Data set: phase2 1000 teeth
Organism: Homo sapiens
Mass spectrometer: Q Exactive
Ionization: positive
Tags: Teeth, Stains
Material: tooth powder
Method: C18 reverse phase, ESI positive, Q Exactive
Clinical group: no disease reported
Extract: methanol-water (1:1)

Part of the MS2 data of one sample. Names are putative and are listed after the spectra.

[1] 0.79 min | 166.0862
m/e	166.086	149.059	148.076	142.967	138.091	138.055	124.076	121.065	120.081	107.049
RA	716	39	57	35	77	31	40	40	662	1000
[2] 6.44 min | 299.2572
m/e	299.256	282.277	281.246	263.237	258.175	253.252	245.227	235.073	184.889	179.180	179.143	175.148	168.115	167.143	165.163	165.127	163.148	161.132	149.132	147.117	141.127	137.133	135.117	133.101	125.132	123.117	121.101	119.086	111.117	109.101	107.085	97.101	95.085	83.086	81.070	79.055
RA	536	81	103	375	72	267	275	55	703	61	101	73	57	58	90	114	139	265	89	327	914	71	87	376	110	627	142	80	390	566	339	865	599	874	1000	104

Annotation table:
1 (166.0862): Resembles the [M+H]+ spectrum of 2-amino-3-(4-methoxyphenyl)propanoic acid (COc1ccc(CC(N)C(=O)O)cc1, m/z 196.0968); the precursor differs by -CH2O. So [M+H]+ of C9H11NO2. The link is tentative.
2 (299.2572): Not annotated.
